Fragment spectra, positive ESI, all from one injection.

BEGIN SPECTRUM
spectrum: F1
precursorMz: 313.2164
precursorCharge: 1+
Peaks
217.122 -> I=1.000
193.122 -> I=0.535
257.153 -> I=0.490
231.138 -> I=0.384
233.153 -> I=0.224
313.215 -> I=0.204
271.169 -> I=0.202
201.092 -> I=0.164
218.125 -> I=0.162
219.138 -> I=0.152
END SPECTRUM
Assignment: Composition C21H29O2+; not identified further. Confidence 0.95. Eluted at 6.6 min.
Assigned peaks: 193.122 = C12H17O2+ | 217.122 = C14H17O2+ loss of C7H12 | 219.138 = C14H19O2+ loss of C7H10 | 231.138 = C15H19O2+ loss of C6H10 | 233.153 = C15H21O2+ loss of C6H8 | 257.153 = C17H21O2+ loss of C4H8 | 271.169 = C18H23O2+ loss of C3H6 | 313.215 = precursor
Possible structures for C21H30O3 [M+H-H2O]+ (probability): 11-Hydroxy-THC, CCCCCc1cc(O)c2c(c1)OC(C)(C)C1CCC(CO)=CC21 (0.31) | 7-Hydroxycannabidiol, C=C(C)C1CCC(CO)=CC1c1c(O)cc(CCCCC)cc1O (0.14) | Cannabielsoin, C=C(C)C1CCC(C)(O)C2Oc3cc(CCCCC)cc(O)c3C12 (0.12) | 6beta-hydroxycannabidiol, C=C(C)C1CC(O)C(C)=CC1c1c(O)cc(CCCCC)cc1O (0.09) | CCCCCc1cc(O)c2c(c1)OC(C)(CC(O)C=C(C)C)C=C2 (0.06) | not listed (0.28)

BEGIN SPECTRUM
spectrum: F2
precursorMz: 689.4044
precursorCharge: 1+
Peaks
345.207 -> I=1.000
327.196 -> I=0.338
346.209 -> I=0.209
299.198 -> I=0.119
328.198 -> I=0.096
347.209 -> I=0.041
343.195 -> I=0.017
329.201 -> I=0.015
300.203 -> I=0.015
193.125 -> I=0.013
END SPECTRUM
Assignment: Composition C42H57O8+; not identified further. Another ion of the same compound would help confirm this. Confidence 0.94. Eluted at 6.7 min.
Assigned peaks: 299.198 = C20H27O2+ | 327.196 = C21H27O3+ | 345.207 = C21H29O4+

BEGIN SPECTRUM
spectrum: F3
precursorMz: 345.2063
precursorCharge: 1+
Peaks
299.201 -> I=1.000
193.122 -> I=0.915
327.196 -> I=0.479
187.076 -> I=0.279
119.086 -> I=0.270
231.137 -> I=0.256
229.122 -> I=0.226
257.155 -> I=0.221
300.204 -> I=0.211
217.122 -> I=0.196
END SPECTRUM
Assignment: [M+H]+ of C21H28O4. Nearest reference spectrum 11-Nor-9-carboxy-.DELTA.9-THC, CCCCCc1cc(O)c2c(c1)OC(C)(C)C1CCC(C(=O)O)=CC21; the fit is partial, so an isomer is as likely. Eluted at 6.6 min.
Assigned peaks: 119.086 = C9H11+ | 187.076 = C12H11O2+ | 193.122 = C12H17O2+ | 217.122 = C14H17O2+ | 229.122 = C15H17O2+ | 231.137 = C15H19O2+ | 257.155 = C17H21O2+ loss of C4H8O2 | 299.201 = C20H27O2+ loss of CH2O2 | 327.196 = C21H27O3+ loss of H2O

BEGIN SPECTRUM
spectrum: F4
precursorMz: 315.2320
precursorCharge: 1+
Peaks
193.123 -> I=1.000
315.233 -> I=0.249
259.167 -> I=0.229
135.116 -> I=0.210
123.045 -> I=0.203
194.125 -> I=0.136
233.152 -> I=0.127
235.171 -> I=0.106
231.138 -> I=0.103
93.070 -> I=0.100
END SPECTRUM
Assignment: Ion C21H31O2+, likely [M+H]+ of C21H30O2; structure open. Confidence 0.99. Eluted at 7.9 min.
Assigned peaks: 93.070 = C7H9+ | 123.045 = C7H7O2+ | 135.116 = C10H15+ | 193.123 = C12H17O2+ | 231.138 = C15H19O2+ loss of C6H12 | 233.152 = C15H21O2+ loss of C6H10 | 235.171 = C15H23O2+ loss of C6H8 | 259.167 = C17H23O2+ loss of C4H8 | 315.233 = precursor
Possible structures for C21H30O2 [M+H]+ (probability): Cannabidiol, C=C(C)C1CCC(C)=CC1c1c(O)cc(CCCCC)cc1O (0.17) | delta9-Tetrahydrocannabinol, CCCCCc1cc(O)c2c(c1)OC(C)(C)C1CCC(C)=CC21 (0.15) | Abnormal cannabidiol, C=C(C)C1CCC(C)=CC1c1c(O)cc(O)cc1CCCCC (0.08) | Isotetrahydrocannabinol, C=C(C)C1CCC2(C)CC1c1c(O)cc(CCCCC)cc1O2 (0.06) | CC=CC1CCC(C)=CC1c1c(O)cc(CCCCC)cc1O (0.04) | not listed (0.50)

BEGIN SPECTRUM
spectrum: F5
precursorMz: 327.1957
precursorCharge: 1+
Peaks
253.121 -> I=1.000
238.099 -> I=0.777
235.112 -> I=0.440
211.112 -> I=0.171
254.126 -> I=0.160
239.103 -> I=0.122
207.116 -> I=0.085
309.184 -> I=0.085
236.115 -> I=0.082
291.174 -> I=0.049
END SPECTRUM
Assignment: Composition C21H27O3+; not identified further. Confidence 0.98. Eluted at 6.1 min.
Assigned peaks: 207.116 = C16H15+ | 211.112 = C15H15O+ | 253.121 = C17H17O2+ loss of C4H10O | 291.174 = C21H23O+ loss of 2 H2O | 309.184 = C21H25O2+ loss of H2O

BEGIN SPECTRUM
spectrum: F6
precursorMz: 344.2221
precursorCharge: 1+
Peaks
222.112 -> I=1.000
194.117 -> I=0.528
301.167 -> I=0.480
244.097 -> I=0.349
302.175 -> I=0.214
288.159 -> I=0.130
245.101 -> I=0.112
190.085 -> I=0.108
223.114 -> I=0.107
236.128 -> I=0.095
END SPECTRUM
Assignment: Ion C21H30NO3+, likely [M+H]+ of C21H29NO3; structure open. Confidence 0.98. Eluted at 6.3 min.
Assigned peaks: 190.085 = C11H12NO2+ | 194.117 = C11H16NO2+ | 222.112 = C12H16NO3+ | 236.128 = C13H18NO3+ | 244.097 = C14H14NO3+ | 288.159 = C17H22NO3+ loss of C4H8 | 302.175 = C18H24NO3+ loss of C3H6
Possible structures for C21H29NO3 [M+H]+ (probability): C=C(C)C1CCC(C)=CC1c1c(O)cc(CCCCC)c(N=O)c1O (0.42) | not listed (0.58)

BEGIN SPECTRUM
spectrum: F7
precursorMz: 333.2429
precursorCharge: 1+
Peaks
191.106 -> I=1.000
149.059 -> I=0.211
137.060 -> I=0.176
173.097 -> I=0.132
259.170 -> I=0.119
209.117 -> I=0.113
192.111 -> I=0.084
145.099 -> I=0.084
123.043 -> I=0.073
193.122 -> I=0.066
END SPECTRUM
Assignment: Ion C21H33O3+, likely [M+H]+ of C21H32O3; structure open. Confidence 0.77. Eluted at 6.1 min.
Assigned peaks: 123.043 = C7H7O2+ | 137.060 = C8H9O2+ | 149.059 = C9H9O2+ | 173.097 = C12H13O+ | 191.106 = C12H15O2+ | 193.122 = C12H17O2+ | 209.117 = C12H17O3+ | 259.170 = C17H23O2+ loss of C4H10O
Possible structures for C21H32O3 [M+H]+ (probability): CCC(O)CCc1cc(O)c(CC=C(C)CCC=C(C)C)c(O)c1 (in silico) (0.09) | CC(C)=CCCC(C)=CCc1c(O)cc(CCCCCO)cc1O (0.05) | CCC(O)CCc1cc(O)c2c(c1)OC1(C)CCCC(C)(C)C1C2 (in silico) (0.03) | not listed (0.83)

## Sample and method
Organism: Homo sapiens
Acquired on: impact
Material: feces
Treatment: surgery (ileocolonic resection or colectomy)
Clinical group: ulcerative colitis
Data set: SEED Grants - IBD Fecal
